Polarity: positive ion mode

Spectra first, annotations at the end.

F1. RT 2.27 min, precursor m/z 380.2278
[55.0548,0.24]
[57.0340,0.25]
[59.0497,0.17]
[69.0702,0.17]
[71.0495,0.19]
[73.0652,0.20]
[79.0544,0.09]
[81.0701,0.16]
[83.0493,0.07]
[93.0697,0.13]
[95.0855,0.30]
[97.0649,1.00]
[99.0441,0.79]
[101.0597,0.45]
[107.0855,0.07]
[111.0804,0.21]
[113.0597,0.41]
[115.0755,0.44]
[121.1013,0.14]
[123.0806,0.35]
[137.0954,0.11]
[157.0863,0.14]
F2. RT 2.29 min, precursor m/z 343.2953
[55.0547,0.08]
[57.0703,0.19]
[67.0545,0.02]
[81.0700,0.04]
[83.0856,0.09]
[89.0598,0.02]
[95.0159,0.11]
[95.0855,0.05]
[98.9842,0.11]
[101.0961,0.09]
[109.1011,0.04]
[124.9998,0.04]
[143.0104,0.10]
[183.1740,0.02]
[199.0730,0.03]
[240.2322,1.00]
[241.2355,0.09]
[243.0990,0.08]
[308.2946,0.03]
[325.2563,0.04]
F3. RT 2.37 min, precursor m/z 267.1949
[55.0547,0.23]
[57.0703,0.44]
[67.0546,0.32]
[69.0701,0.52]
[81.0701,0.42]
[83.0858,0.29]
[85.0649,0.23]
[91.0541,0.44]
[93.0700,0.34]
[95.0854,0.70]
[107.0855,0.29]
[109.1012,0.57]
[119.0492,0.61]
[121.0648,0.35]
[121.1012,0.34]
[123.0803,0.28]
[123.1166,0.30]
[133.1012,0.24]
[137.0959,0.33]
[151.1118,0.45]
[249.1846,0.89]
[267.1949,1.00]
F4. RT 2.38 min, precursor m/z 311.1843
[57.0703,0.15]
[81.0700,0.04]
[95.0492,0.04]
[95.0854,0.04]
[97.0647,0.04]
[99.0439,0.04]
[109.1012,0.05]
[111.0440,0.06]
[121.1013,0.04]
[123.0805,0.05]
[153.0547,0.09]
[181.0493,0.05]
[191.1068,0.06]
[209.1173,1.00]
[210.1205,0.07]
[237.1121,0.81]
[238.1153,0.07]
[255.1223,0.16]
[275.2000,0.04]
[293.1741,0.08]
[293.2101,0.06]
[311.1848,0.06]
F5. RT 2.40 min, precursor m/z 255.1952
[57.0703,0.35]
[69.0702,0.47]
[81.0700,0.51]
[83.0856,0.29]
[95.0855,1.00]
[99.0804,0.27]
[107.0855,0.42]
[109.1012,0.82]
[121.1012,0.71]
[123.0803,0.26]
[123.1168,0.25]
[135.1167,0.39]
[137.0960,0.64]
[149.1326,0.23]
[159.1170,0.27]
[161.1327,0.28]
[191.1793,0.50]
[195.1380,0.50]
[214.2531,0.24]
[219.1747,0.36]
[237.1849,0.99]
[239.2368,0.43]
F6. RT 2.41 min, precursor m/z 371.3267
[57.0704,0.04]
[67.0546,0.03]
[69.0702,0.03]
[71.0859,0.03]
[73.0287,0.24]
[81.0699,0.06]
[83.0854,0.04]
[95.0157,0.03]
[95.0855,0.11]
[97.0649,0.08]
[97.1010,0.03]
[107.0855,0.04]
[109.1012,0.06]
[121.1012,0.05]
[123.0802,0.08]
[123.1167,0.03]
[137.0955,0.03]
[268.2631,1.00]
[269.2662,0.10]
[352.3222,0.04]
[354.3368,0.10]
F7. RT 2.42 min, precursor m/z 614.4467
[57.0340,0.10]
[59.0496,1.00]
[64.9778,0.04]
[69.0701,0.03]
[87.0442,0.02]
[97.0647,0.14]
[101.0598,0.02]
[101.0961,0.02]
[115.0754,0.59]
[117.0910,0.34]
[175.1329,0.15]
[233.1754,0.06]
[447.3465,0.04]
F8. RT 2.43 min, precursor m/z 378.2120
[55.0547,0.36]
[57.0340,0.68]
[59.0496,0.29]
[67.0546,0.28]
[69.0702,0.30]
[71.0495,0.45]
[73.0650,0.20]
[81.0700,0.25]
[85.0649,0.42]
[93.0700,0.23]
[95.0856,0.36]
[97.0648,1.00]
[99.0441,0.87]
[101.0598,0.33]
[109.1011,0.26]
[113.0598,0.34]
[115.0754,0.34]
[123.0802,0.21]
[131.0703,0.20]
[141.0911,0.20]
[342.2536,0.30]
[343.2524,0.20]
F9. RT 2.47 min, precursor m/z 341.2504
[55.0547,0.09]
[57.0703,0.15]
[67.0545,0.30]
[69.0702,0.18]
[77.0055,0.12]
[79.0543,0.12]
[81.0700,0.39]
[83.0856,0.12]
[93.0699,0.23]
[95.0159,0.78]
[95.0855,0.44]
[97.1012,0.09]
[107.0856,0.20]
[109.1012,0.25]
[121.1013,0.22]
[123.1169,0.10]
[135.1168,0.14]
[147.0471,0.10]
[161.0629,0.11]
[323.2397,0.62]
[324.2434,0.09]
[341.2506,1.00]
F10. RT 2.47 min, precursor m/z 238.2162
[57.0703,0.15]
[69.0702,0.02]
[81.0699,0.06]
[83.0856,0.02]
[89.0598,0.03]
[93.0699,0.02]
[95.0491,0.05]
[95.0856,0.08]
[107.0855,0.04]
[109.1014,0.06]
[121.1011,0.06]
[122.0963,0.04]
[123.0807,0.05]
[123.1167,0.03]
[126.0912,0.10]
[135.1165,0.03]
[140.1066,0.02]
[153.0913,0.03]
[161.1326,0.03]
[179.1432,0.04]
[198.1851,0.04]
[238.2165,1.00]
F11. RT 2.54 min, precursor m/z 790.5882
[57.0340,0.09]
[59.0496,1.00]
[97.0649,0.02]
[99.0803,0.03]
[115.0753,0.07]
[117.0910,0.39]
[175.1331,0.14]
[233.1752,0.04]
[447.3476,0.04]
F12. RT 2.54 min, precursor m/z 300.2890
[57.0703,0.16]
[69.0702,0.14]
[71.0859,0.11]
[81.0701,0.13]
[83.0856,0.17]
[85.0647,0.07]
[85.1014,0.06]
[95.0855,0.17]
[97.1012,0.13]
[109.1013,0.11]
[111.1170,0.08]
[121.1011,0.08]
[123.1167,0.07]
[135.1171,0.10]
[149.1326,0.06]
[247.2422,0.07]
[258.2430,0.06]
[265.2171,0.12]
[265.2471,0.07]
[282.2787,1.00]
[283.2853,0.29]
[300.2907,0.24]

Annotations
F1 (380.2278): C17H34NO8+; most likely C17H30O8 as [M+NH4]+. No structure assigned.
Assigned peaks: m/z 157.0863 C8H13O3+ | m/z 137.0954 C9H13O+ | m/z 123.0806 C8H11O+ | m/z 121.1013 C9H13+ | m/z 115.0755 C6H11O2+ | m/z 113.0597 C6H9O2+ | m/z 111.0804 C7H11O+ | m/z 107.0855 C8H11+ | m/z 101.0597 C5H9O2+ | m/z 99.0441 C5H7O2+ | m/z 97.0649 C6H9O+ | m/z 95.0855 C7H11+ | m/z 93.0697 C7H9+ | m/z 83.0493 C5H7O+ | m/z 81.0701 C6H9+ | m/z 79.0544 C6H7+ | m/z 73.0652 C4H9O+ | m/z 71.0495 C4H7O+ | m/z 69.0702 C5H9+ | m/z 59.0497 C3H7O+ | m/z 57.0340 C3H5O+ | m/z 55.0548 C4H7+
F2 (343.2953): C19H38N2O3, [M+H]+: Lauramidopropyl betaine or an isomer (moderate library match). CCCCCCCCCCCC(=O)NCCC[N+](C)(C)CC(=O)[O-] Branching and double-bond position are not determined by this spectrum. Belongs to Carboxylic acids and derivatives.
Assigned peaks: m/z 240.2322 C15H30NO+ (C4H9NO2 lost) | m/z 183.1740 C12H23O+ (C7H16N2O2 lost) | m/z 109.1011 C8H13+ | m/z 95.0855 C7H11+ | m/z 83.0856 C6H11+ | m/z 81.0700 C6H9+ | m/z 67.0545 C5H7+ | m/z 57.0703 C4H9+
F3 (267.1949): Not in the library, but it fragments like FA 18:3;O offset by -28.0313 = -C2H4. 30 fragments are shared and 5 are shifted. That gives C16H26O3 ([M+H]+). Suggests C2H4 fewer (chain two carbons shorter). The formula is firmer than the structure.
Assigned peaks: m/z 267.1949 precursor | m/z 249.1846 C16H25O2+ (H2O lost) | m/z 151.1118 C10H15O+ (C6H12O2 lost) | m/z 137.0959 C9H13O+ (C7H14O2 lost) | m/z 133.1012 C10H13+ (C6H14O3 lost) | m/z 123.1166 C9H15+ (C7H12O3 lost) | m/z 123.0803 C8H11O+ (C8H16O2 lost) | m/z 121.1012 C9H13+ (C7H14O3 lost) | m/z 109.1012 C8H13+ (C8H14O3 lost) | m/z 107.0855 C8H11+ (C8H16O3 lost) | m/z 95.0854 C7H11+ (C9H16O3 lost) | m/z 93.0700 C7H9+ (C9H18O3 lost) | m/z 91.0541 C7H7+ (C9H20O3 lost) | m/z 85.0649 C5H9O+ (C11H18O2 lost) | m/z 83.0858 C6H11+ (C10H16O3 lost) | m/z 81.0701 C6H9+ (C10H18O3 lost) | m/z 69.0701 C5H9+ (C11H18O3 lost) | m/z 67.0546 C5H7+ | m/z 57.0703 C4H9+ | m/z 55.0547 C4H7+
F4 (311.1843): The ion is C17H27O5+.
Assigned peaks: m/z 311.1848 precursor | m/z 293.1741 C17H25O4+ (H2O lost) | m/z 255.1223 C13H19O5+ (C4H8 lost) | m/z 237.1121 C13H17O4+ (C4H10O lost) | m/z 209.1173 C12H17O3+ (C5H10O2 lost) | m/z 191.1068 C12H15O2+ (C5H12O3 lost) | m/z 181.0493 C9H9O4+ (C8H18O lost) | m/z 153.0547 C8H9O3+ (C9H18O2 lost) | m/z 123.0805 C8H11O+ (C9H16O4 lost) | m/z 111.0440 C6H7O2+ | m/z 109.1012 C8H13+ | m/z 95.0854 C7H11+ | m/z 57.0703 C4H9+
F5 (255.1952): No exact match. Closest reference: 8-hydroxy-8-(3-octyloxiran-2-yl)octanoic acid, CCCCCCCCC1OC1C(O)CCCCCCC(=O)O ([M+H-H2O]+ 297.2424), shifted by -42.0470 (-C3H6). (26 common, 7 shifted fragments) That gives C15H27O3+. The formula is firmer than the structure.
Assigned peaks: m/z 237.1849 C15H25O2+ (H2O lost) | m/z 219.1747 C15H23O+ (2 H2O lost) | m/z 191.1793 C14H23+ (CH2O2 + H2O lost) | m/z 161.1327 C12H17+ (C3H10O3 lost) | m/z 159.1170 C12H15+ (C3H12O3 lost) | m/z 149.1326 C11H17+ (C4H10O3 lost) | m/z 137.0960 C9H13O+ (C6H14O2 lost) | m/z 135.1167 C10H15+ (C5H12O3 lost) | m/z 123.1168 C9H15+ (C6H12O3 lost) | m/z 123.0803 C8H11O+ (C7H16O2 lost) | m/z 121.1012 C9H13+ (C6H14O3 lost) | m/z 109.1012 C8H13+ (C7H14O3 lost) | m/z 107.0855 C8H11+ (C7H16O3 lost) | m/z 99.0804 C6H11O+ (C9H16O2 lost) | m/z 95.0855 C7H11+ (C8H16O3 lost) | m/z 83.0856 C6H11+ (C9H16O3 lost) | m/z 81.0700 C6H9+ (C9H18O3 lost) | m/z 69.0702 C5H9+ (C10H18O3 lost) | m/z 57.0703 C4H9+ (C11H18O3 lost)
F6 (371.3267): Tentative: Myristamidopropyl betaine (C21H43N2O3, [M]+), CCCCCCCCCCCCCC(=O)NCCC[N+](C)(C)CC(=O)O, or a close isomer. Chain isomers are possible.
Assigned peaks: m/z 268.2631 C17H34NO+ (C4H9NO2 lost) | m/z 123.1167 C9H15+ | m/z 109.1012 C8H13+ | m/z 95.0855 C7H11+ | m/z 83.0854 C6H11+ | m/z 81.0699 C6H9+ | m/z 71.0859 C5H11+ | m/z 69.0702 C5H9+ | m/z 67.0546 C5H7+ | m/z 57.0704 C4H9+
F7 (614.4467): C30H64NO11+; most likely C30H60O11 as [M+NH4]+. No structure assigned. Likely class: Organooxygen compounds.
Structure candidates for C30H60O11 [M+NH4]+, most likely first: CC(O)COC(C)COC(C)COC(C)COC(C)COC(C)COC(C)COC(C)COC(C)COCC1CO1 (in silico) 0.16 | CC(CO)OCC(C)OCC(C)OCC(C)OCC(C)OCC(C)OCC(C)OCC(C)OCC(C)OCC1CO1 (in silico) 0.06 | none of these 0.78
Assigned peaks: m/z 233.1754 C12H25O4+ | m/z 175.1329 C9H19O3+ | m/z 117.0910 C6H13O2+ | m/z 115.0754 C6H11O2+ | m/z 97.0647 C6H9O+ | m/z 59.0496 C3H7O+ | m/z 57.0340 C3H5O+
F8 (378.2120): The ion is C17H32NO8+.
Structure candidates for C17H28O8 [M+NH4]+, most likely first: C(OCC(COCC1CO1)(COCC1CO1)COCC1CO1)C1CO1 0.23 | none of these 0.77
Assigned peaks: m/z 141.0911 C8H13O2+ | m/z 131.0703 C6H11O3+ | m/z 123.0802 C8H11O+ | m/z 115.0754 C6H11O2+ | m/z 113.0598 C6H9O2+ | m/z 109.1011 C8H13+ | m/z 101.0598 C5H9O2+ | m/z 99.0441 C5H7O2+ | m/z 97.0648 C6H9O+ | m/z 95.0856 C7H11+ | m/z 93.0700 C7H9+ | m/z 85.0649 C5H9O+ | m/z 81.0700 C6H9+ | m/z 73.0650 C4H9O+ | m/z 71.0495 C4H7O+ | m/z 69.0702 C5H9+ | m/z 67.0546 C5H7+ | m/z 59.0496 C3H7O+ | m/z 57.0340 C3H5O+ | m/z 55.0547 C4H7+
F9 (341.2504): Formula only (level 4): ion C20H37O2S+; adduct uncertain.
Assigned peaks: m/z 341.2506 precursor | m/z 323.2397 C20H35OS+ (H2O lost) | m/z 161.0629 C7H13O2S+ (C13H24 lost) | m/z 147.0471 C6H11O2S+ (C14H26 lost) | m/z 135.1168 C10H15+ | m/z 123.1169 C9H15+ | m/z 121.1013 C9H13+ | m/z 109.1012 C8H13+ | m/z 107.0856 C8H11+ | m/z 97.1012 C7H13+ | m/z 95.0855 C7H11+ | m/z 95.0159 C2H7O2S+ | m/z 93.0699 C7H9+ | m/z 83.0856 C6H11+ | m/z 81.0700 C6H9+ | m/z 79.0543 C6H7+ | m/z 77.0055 C2H5OS+ | m/z 69.0702 C5H9+ | m/z 67.0545 C5H7+ | m/z 57.0703 C4H9+ | m/z 55.0547 C4H7+
F10 (238.2162): The ion is C15H28NO+.
Assigned peaks: m/z 238.2165 precursor | m/z 198.1851 C12H24NO+ (C3H4 lost) | m/z 179.1432 C12H19O+ (C3H9N lost) | m/z 161.1326 C12H17+ (C3H11NO lost) | m/z 135.1165 C10H15+ (C5H13NO lost) | m/z 123.1167 C9H15+ (C6H13NO lost) | m/z 123.0807 C8H11O+ (C7H17N lost) | m/z 121.1011 C9H13+ (C6H15NO lost) | m/z 109.1014 C8H13+ (C7H15NO lost) | m/z 107.0855 C8H11+ (C7H17NO lost) | m/z 95.0856 C7H11+ (C8H17NO lost) | m/z 95.0491 C6H7O+ (C9H21N lost) | m/z 93.0699 C7H9+ (C8H19NO lost) | m/z 83.0856 C6H11+ (C9H17NO lost) | m/z 81.0699 C6H9+ (C9H19NO lost) | m/z 69.0702 C5H9+ (C10H19NO lost) | m/z 57.0703 C4H9+ (C11H19NO lost)
F11 (790.5882): C39H84NO14+; most likely C39H80O14 as [M+NH4]+. No structure assigned. Likely class: Organooxygen compounds.
Structure candidates for C39H80O14 [M+NH4]+, most likely first: CC(O)COC(C)COC(C)COC(C)COC(C)COC(C)COC(C)COC(C)COC(C)COC(C)COC(C)COC(C)COC(C)CO 0.54 | none of these 0.46
Assigned peaks: m/z 175.1331 C9H19O3+ | m/z 117.0910 C6H13O2+ | m/z 115.0753 C6H11O2+ | m/z 59.0496 C3H7O+ | m/z 57.0340 C3H5O+
F12 (300.2890): The ion is C18H38NO2+.
Assigned peaks: m/z 300.2907 precursor | m/z 282.2787 C18H36NO+ (H2O lost) | m/z 258.2430 C15H32NO2+ (C3H6 lost) | m/z 247.2422 C18H31+ (2 H2O + NH3 lost) | m/z 149.1326 C11H17+ (C7H21NO2 lost) | m/z 135.1171 C10H15+ (C8H23NO2 lost) | m/z 123.1167 C9H15+ (C9H23NO2 lost) | m/z 121.1011 C9H13+ (C9H25NO2 lost) | m/z 111.1170 C8H15+ (C10H23NO2 lost) | m/z 109.1013 C8H13+ (C10H25NO2 lost) | m/z 97.1012 C7H13+ | m/z 95.0855 C7H11+ | m/z 85.1014 C6H13+ | m/z 85.0647 C5H9O+ | m/z 83.0856 C6H11+ | m/z 81.0701 C6H9+ | m/z 71.0859 C5H11+ | m/z 69.0702 C5H9+ | m/z 57.0703 C4H9+
